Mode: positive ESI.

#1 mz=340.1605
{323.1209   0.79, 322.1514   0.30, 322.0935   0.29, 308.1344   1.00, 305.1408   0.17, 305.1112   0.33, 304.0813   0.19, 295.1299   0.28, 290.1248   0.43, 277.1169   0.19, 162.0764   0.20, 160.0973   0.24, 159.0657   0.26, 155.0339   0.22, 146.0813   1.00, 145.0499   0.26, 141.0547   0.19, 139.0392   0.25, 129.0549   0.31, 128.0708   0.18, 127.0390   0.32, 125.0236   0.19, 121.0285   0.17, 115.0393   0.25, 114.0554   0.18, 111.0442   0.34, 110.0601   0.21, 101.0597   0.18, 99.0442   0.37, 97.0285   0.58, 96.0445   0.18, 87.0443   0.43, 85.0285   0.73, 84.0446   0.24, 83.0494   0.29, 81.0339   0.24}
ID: Composition C13H26NO9+; not identified further. Another ion of the same compound would help confirm this. Retention 0.8 min.
Peak assignments: 81.0339: C5H5O+; 83.0494: C5H7O+; 84.0446: C4H6NO+; 85.0285: C4H5O2+; 87.0443: C4H7O2+; 96.0445: C5H6NO+; 97.0285: C5H5O2+; 99.0442: C5H7O2+; 101.0597: C5H9O2+; 110.0601: C6H8NO+; 111.0442: C6H7O2+; 114.0554: C5H8NO2+; 115.0393: C5H7O3+; 121.0285: C7H5O2+; 125.0236: C6H5O3+; 127.0390: C6H7O3+; 128.0708: C6H10NO2+; 129.0549: C6H9O3+; 139.0392: C7H7O3+; 141.0547: C7H9O3+ (loss of C6H17NO6); 145.0499: C6H9O4+ (loss of C7H17NO5); 146.0813: C6H12NO3+ (loss of C7H14O6); 155.0339: C7H7O4+ (loss of C6H19NO5); 159.0657: C7H11O4+ (loss of C6H15NO5); 160.0973: C7H14NO3+ (loss of C6H12O6); 162.0764: C6H12NO4+ (loss of C7H14O5); 308.1344: C12H22NO8+ (loss of CH4O)

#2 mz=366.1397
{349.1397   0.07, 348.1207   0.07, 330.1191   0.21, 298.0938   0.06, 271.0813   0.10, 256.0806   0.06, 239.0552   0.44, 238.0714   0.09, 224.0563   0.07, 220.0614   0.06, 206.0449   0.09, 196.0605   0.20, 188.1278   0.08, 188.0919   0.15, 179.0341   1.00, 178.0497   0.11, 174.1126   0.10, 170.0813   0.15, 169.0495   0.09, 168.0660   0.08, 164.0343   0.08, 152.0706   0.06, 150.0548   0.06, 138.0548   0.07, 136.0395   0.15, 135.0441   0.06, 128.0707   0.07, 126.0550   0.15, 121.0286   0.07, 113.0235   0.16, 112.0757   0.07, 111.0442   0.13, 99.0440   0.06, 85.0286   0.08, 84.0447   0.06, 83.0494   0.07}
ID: Ion C14H24NO10+, likely [M+H]+ of C14H23NO10; structure open. Retention 1.2 min.
Peak assignments: 83.0494: C5H7O+; 84.0447: C4H6NO+; 85.0286: C4H5O2+; 99.0440: C5H7O2+; 111.0442: C6H7O2+; 112.0757: C6H10NO+; 113.0235: C5H5O3+; 121.0286: C7H5O2+; 126.0550: C6H8NO2+; 128.0707: C6H10NO2+; 135.0441: C8H7O2+; 136.0395: C7H6NO2+; 138.0548: C7H8NO2+; 150.0548: C8H8NO2+; 152.0706: C8H10NO2+; 164.0343: C8H6NO3+; 168.0660: C8H10NO3+ (loss of C6H14O7); 169.0495: C8H9O4+ (loss of C6H15NO6); 170.0813: C8H12NO3+ (loss of C6H12O7); 174.1126: C8H16NO3+ (loss of C6H8O7); 178.0497: C9H8NO3+ (loss of C5H16O7); 179.0341: C9H7O4+ (loss of C5H17NO6); 188.0919: C8H14NO4+ (loss of C6H10O6); 188.1278: C9H18NO3+ (loss of C5H6O7); 196.0605: C9H10NO4+ (loss of C5H14O6); 220.0614: C11H10NO4+ (loss of C3H14O6); 238.0714: C11H12NO5+ (loss of C3H12O5); 239.0552: C11H11O6+ (loss of C3H13NO4); 271.0813: C12H15O7+ (loss of C2H9NO3); 330.1191: C14H20NO8+ (loss of 2 H2O)

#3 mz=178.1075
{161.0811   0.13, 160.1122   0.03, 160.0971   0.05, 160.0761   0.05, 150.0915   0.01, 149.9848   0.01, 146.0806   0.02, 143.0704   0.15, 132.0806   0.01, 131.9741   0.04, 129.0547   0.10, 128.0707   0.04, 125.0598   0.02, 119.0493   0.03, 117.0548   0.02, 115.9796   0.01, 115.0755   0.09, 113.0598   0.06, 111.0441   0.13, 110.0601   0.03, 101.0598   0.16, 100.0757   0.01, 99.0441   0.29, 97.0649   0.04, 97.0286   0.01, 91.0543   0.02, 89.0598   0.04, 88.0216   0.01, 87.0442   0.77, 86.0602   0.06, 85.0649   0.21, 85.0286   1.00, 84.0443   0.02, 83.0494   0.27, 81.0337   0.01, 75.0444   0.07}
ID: Composition C7H16NO4+; not identified further. Retention 1.2 min.
Peak assignments: 75.0444: C3H7O2+ (loss of C4H9NO2); 83.0494: C5H7O+ (loss of C2H9NO3); 85.0286: C4H5O2+ (loss of C3H11NO2); 85.0649: C5H9O+ (loss of C2H7NO3); 87.0442: C4H7O2+ (loss of C3H9NO2); 89.0598: C4H9O2+ (loss of C3H7NO2); 97.0649: C6H9O+ (loss of CH7NO3); 99.0441: C5H7O2+ (loss of C2H9NO2); 101.0598: C5H9O2+ (loss of C2H7NO2); 111.0441: C6H7O2+ (loss of CH9NO2); 113.0598: C6H9O2+ (loss of CH7NO2); 115.0755: C6H11O2+ (loss of CH5NO2); 129.0547: C6H9O3+ (loss of CH7NO); 143.0704: C7H11O3+ (loss of H2O + NH3); 160.0971: C7H14NO3+ (loss of H2O); 161.0811: C7H13O4+ (loss of NH3)

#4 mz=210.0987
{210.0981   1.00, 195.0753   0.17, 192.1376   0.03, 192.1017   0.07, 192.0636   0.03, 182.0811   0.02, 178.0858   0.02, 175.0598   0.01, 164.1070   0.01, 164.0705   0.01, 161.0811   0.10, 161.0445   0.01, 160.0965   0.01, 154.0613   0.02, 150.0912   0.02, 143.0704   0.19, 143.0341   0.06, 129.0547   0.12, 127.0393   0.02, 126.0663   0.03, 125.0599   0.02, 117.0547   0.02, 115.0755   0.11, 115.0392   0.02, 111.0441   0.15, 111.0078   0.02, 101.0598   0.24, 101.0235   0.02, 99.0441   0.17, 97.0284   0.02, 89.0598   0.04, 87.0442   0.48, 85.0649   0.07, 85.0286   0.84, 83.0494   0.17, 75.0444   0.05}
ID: Ion C8H12N5O2+, likely [M+H]+ of C8H11N5O2; structure open. Retention 1.6 min.
Peak assignments: 75.0444: C3H7O2+ (loss of C5H5N5); 83.0494: C5H7O+ (loss of C3H5N5O); 85.0286: C4H5O2+ (loss of C4H7N5); 85.0649: C5H9O+ (loss of C3H3N5O); 87.0442: C4H7O2+ (loss of C4H5N5); 99.0441: C5H7O2+ (loss of C3H5N5); 101.0598: C5H9O2+ (loss of C3H3N5); 195.0753: C7H9N5O2+•; 210.0981: C8H12N5O2+ precursor

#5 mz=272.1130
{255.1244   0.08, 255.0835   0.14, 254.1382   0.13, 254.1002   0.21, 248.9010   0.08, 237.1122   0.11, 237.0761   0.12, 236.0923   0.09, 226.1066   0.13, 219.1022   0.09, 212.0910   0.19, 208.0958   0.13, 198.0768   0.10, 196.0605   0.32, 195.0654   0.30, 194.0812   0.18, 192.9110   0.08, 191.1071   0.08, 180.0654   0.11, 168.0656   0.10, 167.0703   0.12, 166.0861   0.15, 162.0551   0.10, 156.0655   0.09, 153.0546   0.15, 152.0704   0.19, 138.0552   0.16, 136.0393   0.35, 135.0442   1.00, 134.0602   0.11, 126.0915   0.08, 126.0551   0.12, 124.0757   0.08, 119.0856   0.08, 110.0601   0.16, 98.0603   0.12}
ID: Composition C12H18NO6+; not identified further. Retention 1.7 min.
Peak assignments: 98.0603: C5H8NO+ (loss of C7H10O5); 110.0601: C6H8NO+ (loss of C6H10O5); 119.0856: C9H11+ (loss of C3H7NO6); 124.0757: C7H10NO+ (loss of C5H8O5); 126.0551: C6H8NO2+ (loss of C6H10O4); 126.0915: C7H12NO+ (loss of C5H6O5); 134.0602: C8H8NO+ (loss of C4H10O5); 135.0442: C8H7O2+ (loss of C4H11NO4); 136.0393: C7H6NO2+ (loss of C5H12O4); 138.0552: C7H8NO2+ (loss of C5H10O4); 152.0704: C8H10NO2+ (loss of C4H8O4); 153.0546: C8H9O3+ (loss of C4H9NO3); 156.0655: C7H10NO3+ (loss of C5H8O3); 162.0551: C9H8NO2+ (loss of C3H10O4); 166.0861: C9H12NO2+ (loss of C3H6O4); 167.0703: C9H11O3+ (loss of C3H7NO3); 168.0656: C8H10NO3+ (loss of C4H8O3); 180.0654: C9H10NO3+ (loss of C3H8O3); 194.0812: C10H12NO3+ (loss of C2H6O3); 195.0654: C10H11O4+ (loss of C2H7NO2); 196.0605: C9H10NO4+ (loss of C3H8O2); 198.0768: C9H12NO4+ (loss of C3H6O2); 212.0910: C10H14NO4+ (loss of C2H4O2); 236.0923: C12H14NO4+ (loss of 2 H2O); 237.0761: C12H13O5+ (loss of H2O + NH3)

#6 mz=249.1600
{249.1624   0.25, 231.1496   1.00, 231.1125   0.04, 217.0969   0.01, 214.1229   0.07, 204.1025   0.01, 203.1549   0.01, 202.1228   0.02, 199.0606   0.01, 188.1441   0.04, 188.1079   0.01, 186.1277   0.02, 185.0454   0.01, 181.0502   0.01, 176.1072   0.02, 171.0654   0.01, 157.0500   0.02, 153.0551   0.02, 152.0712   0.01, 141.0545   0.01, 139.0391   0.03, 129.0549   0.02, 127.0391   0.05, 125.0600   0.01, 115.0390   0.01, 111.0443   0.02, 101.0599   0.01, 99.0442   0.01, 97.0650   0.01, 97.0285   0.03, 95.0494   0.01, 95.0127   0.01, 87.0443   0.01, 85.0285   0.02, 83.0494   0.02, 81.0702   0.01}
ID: Ion C14H21N2O2+, likely [M+H]+ of C14H20N2O2; structure open. Retention 2.4 min.
Peak assignments: 214.1229: C14H16NO+ (loss of H2O + NH3); 231.1496: C14H19N2O+ (loss of H2O); 249.1624: C14H21N2O2+ precursor

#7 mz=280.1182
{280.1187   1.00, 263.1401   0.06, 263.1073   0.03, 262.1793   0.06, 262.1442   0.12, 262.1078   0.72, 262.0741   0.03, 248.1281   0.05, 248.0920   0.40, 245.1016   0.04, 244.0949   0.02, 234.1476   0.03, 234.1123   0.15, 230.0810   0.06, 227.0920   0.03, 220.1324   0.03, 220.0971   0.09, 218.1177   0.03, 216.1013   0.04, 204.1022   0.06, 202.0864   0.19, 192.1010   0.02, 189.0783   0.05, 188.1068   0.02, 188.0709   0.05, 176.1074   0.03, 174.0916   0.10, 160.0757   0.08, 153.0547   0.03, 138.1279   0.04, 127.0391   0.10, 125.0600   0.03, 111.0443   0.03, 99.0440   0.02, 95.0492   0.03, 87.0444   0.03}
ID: Composition C14H18NO5+; not identified further. Retention 2.5 min.
Peak assignments: 111.0443: C6H7O2+ (loss of C8H11NO3); 125.0600: C7H9O2+ (loss of C7H9NO3); 127.0391: C6H7O3+ (loss of C8H11NO2); 153.0547: C8H9O3+ (loss of C6H9NO2); 160.0757: C10H10NO+ (loss of C4H8O4); 174.0916: C11H12NO+ (loss of C3H6O4); 176.1074: C11H14NO+ (loss of C3H4O4); 188.0709: C11H10NO2+ (loss of C3H8O3); 202.0864: C12H12NO2+ (loss of C2H6O3); 204.1022: C12H14NO2+ (loss of C2H4O3); 216.1013: C13H14NO2+ (loss of CH2O2 + H2O); 220.0971: C12H14NO3+ (loss of C2H4O2); 227.0920: C11H15O5+ (loss of C3H3N); 230.0810: C13H12NO3+ (loss of CH6O2); 234.1123: C13H16NO3+ (loss of CH2O2); 248.0920: C13H14NO4+ (loss of CH4O); 262.1078: C14H16NO4+ (loss of H2O); 280.1187: C14H18NO5+ precursor

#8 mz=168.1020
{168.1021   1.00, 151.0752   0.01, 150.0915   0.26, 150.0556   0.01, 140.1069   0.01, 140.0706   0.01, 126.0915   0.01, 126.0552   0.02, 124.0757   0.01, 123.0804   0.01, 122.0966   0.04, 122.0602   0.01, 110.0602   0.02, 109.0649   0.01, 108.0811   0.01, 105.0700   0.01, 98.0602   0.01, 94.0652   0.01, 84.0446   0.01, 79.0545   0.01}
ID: Composition C9H14NO2+; not identified further. Retention 2.7 min.
Peak assignments: 98.0602: C5H8NO+ (loss of C4H6O); 110.0602: C6H8NO+ (loss of C3H6O); 122.0966: C8H12N+ (loss of CH2O2); 123.0804: C8H11O+ (loss of CH3NO); 126.0552: C6H8NO2+ (loss of C3H6); 126.0915: C7H12NO+ (loss of C2H2O); 150.0915: C9H12NO+ (loss of H2O); 168.1021: C9H14NO2+ precursor

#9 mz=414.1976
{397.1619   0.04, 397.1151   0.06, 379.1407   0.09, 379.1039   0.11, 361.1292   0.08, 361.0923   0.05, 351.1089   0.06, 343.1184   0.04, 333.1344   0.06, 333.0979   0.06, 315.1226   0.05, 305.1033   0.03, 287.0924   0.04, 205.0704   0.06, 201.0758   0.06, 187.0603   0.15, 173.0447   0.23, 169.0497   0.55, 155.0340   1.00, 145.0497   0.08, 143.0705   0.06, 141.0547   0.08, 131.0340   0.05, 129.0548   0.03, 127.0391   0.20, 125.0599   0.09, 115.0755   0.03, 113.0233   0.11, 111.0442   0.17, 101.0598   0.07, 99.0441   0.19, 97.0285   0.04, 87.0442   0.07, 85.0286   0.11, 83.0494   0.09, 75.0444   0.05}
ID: Ion C16H32NO11+, likely [M+NH4]+ of C16H28O11; structure open. Likely class: Organooxygen compounds. Retention 3.0 min.
Peak assignments: 75.0444: C3H7O2+; 83.0494: C5H7O+; 85.0286: C4H5O2+; 87.0442: C4H7O2+; 97.0285: C5H5O2+; 99.0441: C5H7O2+; 101.0598: C5H9O2+; 111.0442: C6H7O2+; 113.0233: C5H5O3+; 125.0599: C7H9O2+; 127.0391: C6H7O3+; 131.0340: C5H7O4+; 141.0547: C7H9O3+; 143.0705: C7H11O3+; 145.0497: C6H9O4+; 155.0340: C7H7O4+; 169.0497: C8H9O4+; 173.0447: C7H9O5+; 187.0603: C8H11O5+; 201.0758: C9H13O5+; 205.0704: C8H13O6+

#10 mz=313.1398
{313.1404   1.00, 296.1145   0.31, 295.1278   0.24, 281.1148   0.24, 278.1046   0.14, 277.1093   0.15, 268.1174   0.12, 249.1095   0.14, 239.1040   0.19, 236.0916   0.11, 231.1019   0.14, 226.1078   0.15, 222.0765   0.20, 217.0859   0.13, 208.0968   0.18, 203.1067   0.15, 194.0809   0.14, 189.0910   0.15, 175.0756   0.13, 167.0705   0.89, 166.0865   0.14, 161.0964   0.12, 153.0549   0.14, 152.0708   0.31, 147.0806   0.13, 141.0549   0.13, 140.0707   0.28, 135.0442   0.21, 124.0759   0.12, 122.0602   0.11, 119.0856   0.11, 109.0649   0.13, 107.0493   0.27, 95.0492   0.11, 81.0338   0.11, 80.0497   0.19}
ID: Composition C14H21N2O6+; not identified further. Retention 3.5 min.
Peak assignments: 80.0497: C5H6N+; 81.0338: C5H5O+; 95.0492: C6H7O+; 107.0493: C7H7O+; 109.0649: C7H9O+; 119.0856: C9H11+ (loss of C5H10N2O6); 122.0602: C7H8NO+ (loss of C7H13NO5); 124.0759: C7H10NO+ (loss of C7H11NO5); 135.0442: C8H7O2+ (loss of C6H14N2O4); 140.0707: C7H10NO2+ (loss of C7H11NO4); 141.0549: C7H9O3+ (loss of C7H12N2O3); 147.0806: C10H11O+ (loss of C4H10N2O5); 152.0708: C8H10NO2+ (loss of C6H11NO4); 153.0549: C8H9O3+ (loss of C6H12N2O3); 161.0964: C11H13O+ (loss of C3H8N2O5); 166.0865: C9H12NO2+ (loss of C5H9NO4); 167.0705: C9H11O3+ (loss of C5H10N2O3); 175.0756: C11H11O2+ (loss of C3H10N2O4); 189.0910: C12H13O2+ (loss of C2H8N2O4); 194.0809: C10H12NO3+ (loss of C4H9NO3); 203.1067: C13H15O2+ (loss of CH6N2O4); 208.0968: C11H14NO3+ (loss of C3H7NO3); 217.0859: C13H13O3+ (loss of CH8N2O3); 222.0765: C11H12NO4+ (loss of C3H9NO2); 226.1078: C11H16NO4+ (loss of C3H5NO2); 236.0916: C12H14NO4+ (loss of C2H7NO2); 268.1174: C13H18NO5+ (loss of CH3NO); 313.1404: C14H21N2O6+ precursor

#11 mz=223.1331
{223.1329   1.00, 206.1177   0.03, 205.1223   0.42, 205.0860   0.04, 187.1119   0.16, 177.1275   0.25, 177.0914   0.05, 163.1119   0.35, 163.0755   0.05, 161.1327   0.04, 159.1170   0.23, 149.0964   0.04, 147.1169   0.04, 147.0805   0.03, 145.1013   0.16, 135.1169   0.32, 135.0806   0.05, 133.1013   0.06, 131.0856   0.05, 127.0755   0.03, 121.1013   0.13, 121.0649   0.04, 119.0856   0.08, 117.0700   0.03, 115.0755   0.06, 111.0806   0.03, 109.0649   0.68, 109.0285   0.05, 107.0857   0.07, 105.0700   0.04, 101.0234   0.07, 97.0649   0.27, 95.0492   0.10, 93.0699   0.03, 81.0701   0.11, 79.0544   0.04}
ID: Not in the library, but it fragments like Rupestonic acid (C=C(C(=O)O)C1CCC(C)C2CC(=O)C(C)=C2C1) offset by -26.0157 = -C2H2. So [M+H]+ of C13H18O3. The scaffold is a hypothesis. Retention 4.4 min.
Peak assignments: 79.0544: C6H7+ (loss of C7H12O3); 81.0701: C6H9+ (loss of C7H10O3); 93.0699: C7H9+ (loss of C6H10O3); 95.0492: C6H7O+ (loss of C7H12O2); 97.0649: C6H9O+ (loss of C7H10O2); 105.0700: C8H9+ (loss of C5H10O3); 107.0857: C8H11+ (loss of C5H8O3); 109.0649: C7H9O+ (loss of C6H10O2); 111.0806: C7H11O+ (loss of C6H8O2); 117.0700: C9H9+ (loss of C4H10O3); 119.0856: C9H11+ (loss of C4H8O3); 121.0649: C8H9O+ (loss of C5H10O2); 121.1013: C9H13+ (loss of C4H6O3); 127.0755: C7H11O2+ (loss of C6H8O); 131.0856: C10H11+ (loss of C3H8O3); 133.1013: C10H13+ (loss of C3H6O3); 135.0806: C9H11O+ (loss of C4H8O2); 135.1169: C10H15+ (loss of C3H4O3); 145.1013: C11H13+ (loss of C2H6O3); 147.0805: C10H11O+ (loss of C3H8O2); 147.1169: C11H15+ (loss of C2H4O3); 149.0964: C10H13O+ (loss of C3H6O2); 159.1170: C12H15+ (loss of CH2O2 + H2O); 161.1327: C12H17+ (loss of CH2O3); 163.0755: C10H11O2+ (loss of C3H8O); 163.1119: C11H15O+ (loss of C2H4O2); 177.1275: C12H17O+ (loss of CH2O2); 187.1119: C13H15O+ (loss of 2 H2O); 205.1223: C13H17O2+ (loss of H2O); 223.1329: C13H19O3+ precursor

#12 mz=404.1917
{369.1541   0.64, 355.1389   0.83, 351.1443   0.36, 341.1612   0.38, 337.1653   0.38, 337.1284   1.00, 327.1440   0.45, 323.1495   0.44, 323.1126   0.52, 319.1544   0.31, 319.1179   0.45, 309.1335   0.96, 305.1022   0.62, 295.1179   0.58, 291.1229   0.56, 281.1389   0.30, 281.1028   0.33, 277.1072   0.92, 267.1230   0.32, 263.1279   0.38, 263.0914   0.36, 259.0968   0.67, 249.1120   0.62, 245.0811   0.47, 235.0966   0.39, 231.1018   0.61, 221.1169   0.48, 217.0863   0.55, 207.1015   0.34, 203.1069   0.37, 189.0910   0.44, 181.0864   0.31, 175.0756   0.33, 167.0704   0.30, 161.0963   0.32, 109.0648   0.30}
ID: Ion C18H30NO9+, likely [M+NH4]+ of C18H26O9; structure open. Retention 6.5 min.
Peak assignments: 109.0648: C7H9O+; 161.0963: C11H13O+; 167.0704: C9H11O3+; 175.0756: C11H11O2+; 181.0864: C10H13O3+; 189.0910: C12H13O2+; 203.1069: C13H15O2+; 207.1015: C12H15O3+ (loss of C6H15NO6); 217.0863: C13H13O3+ (loss of C5H17NO6); 221.1169: C13H17O3+ (loss of C5H13NO6); 259.0968: C15H15O4+ (loss of C3H15NO5); 263.1279: C15H19O4+ (loss of C3H11NO5); 267.1230: C14H19O5+ (loss of C4H11NO4); 277.1072: C15H17O5+ (loss of C3H13NO4); 281.1389: C15H21O5+ (loss of C3H9NO4); 291.1229: C16H19O5+ (loss of C2H11NO4); 295.1179: C15H19O6+ (loss of C3H11NO3); 305.1022: C16H17O6+ (loss of C2H13NO3); 309.1335: C16H21O6+ (loss of C2H9NO3); 319.1179: C17H19O6+ (loss of CH11NO3); 323.1126: C16H19O7+ (loss of C2H11NO2); 323.1495: C17H23O6+ (loss of CH7NO3); 327.1440: C16H23O7+ (loss of C2H7NO2); 337.1284: C17H21O7+ (loss of CH9NO2); 351.1443: C18H23O7+ (loss of 2 H2O + NH3); 355.1389: C17H23O8+ (loss of CH7NO); 369.1541: C18H25O8+ (loss of H2O + NH3)

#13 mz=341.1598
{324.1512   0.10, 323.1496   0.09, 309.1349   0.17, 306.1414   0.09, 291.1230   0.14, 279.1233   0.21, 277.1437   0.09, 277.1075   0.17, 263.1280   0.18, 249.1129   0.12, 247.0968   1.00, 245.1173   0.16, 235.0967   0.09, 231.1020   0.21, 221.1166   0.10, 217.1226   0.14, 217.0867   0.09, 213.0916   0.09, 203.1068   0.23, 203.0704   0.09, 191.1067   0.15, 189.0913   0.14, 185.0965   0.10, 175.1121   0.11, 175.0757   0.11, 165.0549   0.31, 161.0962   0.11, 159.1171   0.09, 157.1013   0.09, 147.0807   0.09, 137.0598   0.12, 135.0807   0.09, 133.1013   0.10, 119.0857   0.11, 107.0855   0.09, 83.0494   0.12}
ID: Composition C17H25O7+; not identified further. Retention 6.6 min.
Peak assignments: 83.0494: C5H7O+; 107.0855: C8H11+; 119.0857: C9H11+; 133.1013: C10H13+; 135.0807: C9H11O+; 137.0598: C8H9O2+; 147.0807: C10H11O+ (loss of C7H14O6); 157.1013: C12H13+ (loss of C5H12O7); 159.1171: C12H15+ (loss of C5H10O7); 161.0962: C11H13O+ (loss of C6H12O6); 165.0549: C9H9O3+ (loss of C8H16O4); 175.0757: C11H11O2+ (loss of C6H14O5); 175.1121: C12H15O+ (loss of C5H10O6); 185.0965: C13H13O+ (loss of C4H12O6); 189.0913: C12H13O2+ (loss of C5H12O5); 191.1067: C12H15O2+ (loss of C5H10O5); 203.1068: C13H15O2+ (loss of C4H10O5); 213.0916: C14H13O2+ (loss of C3H12O5); 217.1226: C14H17O2+ (loss of C3H8O5); 221.1166: C13H17O3+ (loss of C4H8O4); 231.1020: C14H15O3+ (loss of C3H10O4); 235.0967: C13H15O4+ (loss of C4H10O3); 245.1173: C15H17O3+ (loss of C2H8O4); 247.0968: C14H15O4+ (loss of C3H10O3); 249.1129: C14H17O4+ (loss of C3H8O3); 263.1280: C15H19O4+ (loss of C2H6O3); 277.1075: C15H17O5+ (loss of C2H8O2); 277.1437: C16H21O4+ (loss of CH2O2 + H2O); 279.1233: C15H19O5+ (loss of C2H6O2); 291.1230: C16H19O5+ (loss of CH6O2); 323.1496: C17H23O6+ (loss of H2O)

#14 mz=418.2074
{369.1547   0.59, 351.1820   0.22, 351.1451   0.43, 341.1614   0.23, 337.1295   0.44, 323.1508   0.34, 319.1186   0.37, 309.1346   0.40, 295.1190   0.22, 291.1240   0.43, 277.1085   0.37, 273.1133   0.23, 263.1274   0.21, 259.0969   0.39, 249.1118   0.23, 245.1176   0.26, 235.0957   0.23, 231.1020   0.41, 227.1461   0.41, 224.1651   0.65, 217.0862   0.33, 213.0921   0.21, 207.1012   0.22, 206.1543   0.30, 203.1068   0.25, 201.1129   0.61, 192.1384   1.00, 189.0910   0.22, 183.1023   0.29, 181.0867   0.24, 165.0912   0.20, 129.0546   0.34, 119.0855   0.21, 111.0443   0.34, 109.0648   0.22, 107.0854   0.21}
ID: Composition C19H32NO9+; not identified further. Retention 8.0 min.
Peak assignments: 107.0854: C8H11+; 109.0648: C7H9O+; 111.0443: C6H7O2+; 119.0855: C9H11+; 129.0546: C6H9O3+; 165.0912: C10H13O2+; 181.0867: C10H13O3+; 183.1023: C10H15O3+; 189.0910: C12H13O2+; 192.1384: C12H18NO+; 201.1129: C10H17O4+; 203.1068: C13H15O2+; 206.1543: C13H20NO+; 207.1012: C12H15O3+; 213.0921: C14H13O2+; 217.0862: C13H13O3+; 224.1651: C13H22NO2+ (loss of C6H10O7); 273.1133: C16H17O4+ (loss of C3H15NO5); 291.1240: C16H19O5+ (loss of C3H13NO4); 309.1346: C16H21O6+ (loss of C3H11NO3); 319.1186: C17H19O6+ (loss of C2H13NO3); 337.1295: C17H21O7+ (loss of C2H11NO2); 351.1451: C18H23O7+ (loss of CH9NO2); 369.1547: C18H25O8+ (loss of CH7NO)

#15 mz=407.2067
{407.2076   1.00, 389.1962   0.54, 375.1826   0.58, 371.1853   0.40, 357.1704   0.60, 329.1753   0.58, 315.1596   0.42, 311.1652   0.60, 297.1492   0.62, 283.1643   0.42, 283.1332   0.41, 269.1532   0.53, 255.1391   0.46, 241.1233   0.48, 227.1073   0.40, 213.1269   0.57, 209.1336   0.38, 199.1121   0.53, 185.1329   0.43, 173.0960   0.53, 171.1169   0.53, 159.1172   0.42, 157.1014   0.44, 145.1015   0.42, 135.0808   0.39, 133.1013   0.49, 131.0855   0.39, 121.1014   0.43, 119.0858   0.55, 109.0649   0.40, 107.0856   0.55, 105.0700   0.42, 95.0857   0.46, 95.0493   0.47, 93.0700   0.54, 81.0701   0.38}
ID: Ion C22H31O7+, likely [M+H]+ of C22H30O7; structure open. Retention 8.5 min.
Peak assignments: 81.0701: C6H9+; 93.0700: C7H9+; 95.0493: C6H7O+; 95.0857: C7H11+; 105.0700: C8H9+; 107.0856: C8H11+; 109.0649: C7H9O+; 119.0858: C9H11+; 121.1014: C9H13+; 131.0855: C10H11+; 133.1013: C10H13+; 135.0808: C9H11O+; 145.1015: C11H13+; 157.1014: C12H13+; 159.1172: C12H15+; 171.1169: C13H15+; 173.0960: C12H13O+; 185.1329: C14H17+; 199.1121: C14H15O+; 209.1336: C16H17+ (loss of C6H14O7); 213.1269: C15H17O+ (loss of C7H14O6); 227.1073: C15H15O2+ (loss of C7H16O5); 241.1233: C16H17O2+ (loss of C6H14O5); 255.1391: C17H19O2+ (loss of C5H12O5); 269.1532: C18H21O2+ (loss of C4H10O5); 297.1492: C19H21O3+ (loss of C3H10O4); 311.1652: C20H23O3+ (loss of C2H8O4); 315.1596: C19H23O4+ (loss of C3H8O3); 329.1753: C20H25O4+ (loss of C2H6O3); 357.1704: C21H25O5+ (loss of CH6O2); 371.1853: C22H27O5+ (loss of 2 H2O); 389.1962: C22H29O6+ (loss of H2O); 407.2076: C22H31O7+ precursor

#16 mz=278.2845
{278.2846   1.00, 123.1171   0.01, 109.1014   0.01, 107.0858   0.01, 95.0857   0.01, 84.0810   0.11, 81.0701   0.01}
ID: Composition C19H36N+; not identified further. Retention 9.3 min.
Peak assignments: 81.0701: C6H9+ (loss of C13H27N); 84.0810: C5H10N+ (loss of C14H26); 95.0857: C7H11+ (loss of C12H25N); 107.0858: C8H11+ (loss of C11H25N); 109.1014: C8H13+ (loss of C11H23N); 123.1171: C9H15+ (loss of C10H21N); 278.2846: C19H36N+ precursor

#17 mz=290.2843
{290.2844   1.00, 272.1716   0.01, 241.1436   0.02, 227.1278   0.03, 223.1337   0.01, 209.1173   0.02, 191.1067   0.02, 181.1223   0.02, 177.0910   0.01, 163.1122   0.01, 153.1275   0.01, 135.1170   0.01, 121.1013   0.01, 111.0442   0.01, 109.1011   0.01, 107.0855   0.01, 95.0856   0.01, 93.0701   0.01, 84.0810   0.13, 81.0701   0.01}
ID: Composition C20H36N+; not identified further. Retention 9.3 min.
Peak assignments: 81.0701: C6H9+; 84.0810: C5H10N+; 93.0701: C7H9+ (loss of C13H27N); 95.0856: C7H11+ (loss of C13H25N); 107.0855: C8H11+ (loss of C12H25N); 109.1011: C8H13+ (loss of C12H23N); 121.1013: C9H13+ (loss of C11H23N); 135.1170: C10H15+ (loss of C10H21N); 290.2844: C20H36N+ precursor

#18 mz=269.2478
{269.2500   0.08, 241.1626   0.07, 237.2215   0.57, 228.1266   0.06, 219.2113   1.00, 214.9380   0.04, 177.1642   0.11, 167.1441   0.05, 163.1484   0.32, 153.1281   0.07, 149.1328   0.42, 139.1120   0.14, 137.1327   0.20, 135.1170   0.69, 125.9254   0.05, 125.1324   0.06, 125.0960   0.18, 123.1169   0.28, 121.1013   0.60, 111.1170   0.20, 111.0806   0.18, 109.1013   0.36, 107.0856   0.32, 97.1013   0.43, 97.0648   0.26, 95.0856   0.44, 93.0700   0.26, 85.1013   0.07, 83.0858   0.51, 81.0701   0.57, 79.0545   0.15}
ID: Composition C17H33O2+; not identified further. Likely class: Fatty Acyls. Retention 11.8 min.
Peak assignments: 79.0545: C6H7+ (loss of C11H26O2); 81.0701: C6H9+ (loss of C11H24O2); 83.0858: C6H11+ (loss of C11H22O2); 85.1013: C6H13+ (loss of C11H20O2); 93.0700: C7H9+ (loss of C10H24O2); 95.0856: C7H11+ (loss of C10H22O2); 97.0648: C6H9O+ (loss of C11H24O); 97.1013: C7H13+ (loss of C10H20O2); 107.0856: C8H11+ (loss of C9H22O2); 109.1013: C8H13+ (loss of C9H20O2); 111.0806: C7H11O+ (loss of C10H22O); 111.1170: C8H15+ (loss of C9H18O2); 121.1013: C9H13+ (loss of C8H20O2); 123.1169: C9H15+ (loss of C8H18O2); 125.0960: C8H13O+ (loss of C9H20O); 125.1324: C9H17+ (loss of C8H16O2); 135.1170: C10H15+ (loss of C7H18O2); 137.1327: C10H17+ (loss of C7H16O2); 139.1120: C9H15O+ (loss of C8H18O); 153.1281: C10H17O+ (loss of C7H16O); 167.1441: C11H19O+ (loss of C6H14O); 219.2113: C16H27+ (loss of CH6O2); 237.2215: C16H29O+ (loss of CH4O); 269.2500: C17H33O2+ precursor
Chance of each structure for C17H34O3 [M+H-H2O]+: methyl 7-hydroxyhexadecanoate, CCCCCCCCCC(O)CCCCCC(=O)OC: 0.07; methyl 10-hydroxyhexadecanoate, CCCCCCC(O)CCCCCCCCC(=O)OC: 0.07; methyl 8-hydroxyhexadecanoate, CCCCCCCCC(O)CCCCCCC(=O)OC: 0.06; methyl 6-hydroxyhexadecanoate, CCCCCCCCCCC(O)CCCCC(=O)OC: 0.05; methyl 9-hydroxyhexadecanoate, CCCCCCCC(O)CCCCCCCC(=O)OC: 0.03; other: 0.72

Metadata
Source given for the study: environmental samples
MS platform: Q Exactive
Study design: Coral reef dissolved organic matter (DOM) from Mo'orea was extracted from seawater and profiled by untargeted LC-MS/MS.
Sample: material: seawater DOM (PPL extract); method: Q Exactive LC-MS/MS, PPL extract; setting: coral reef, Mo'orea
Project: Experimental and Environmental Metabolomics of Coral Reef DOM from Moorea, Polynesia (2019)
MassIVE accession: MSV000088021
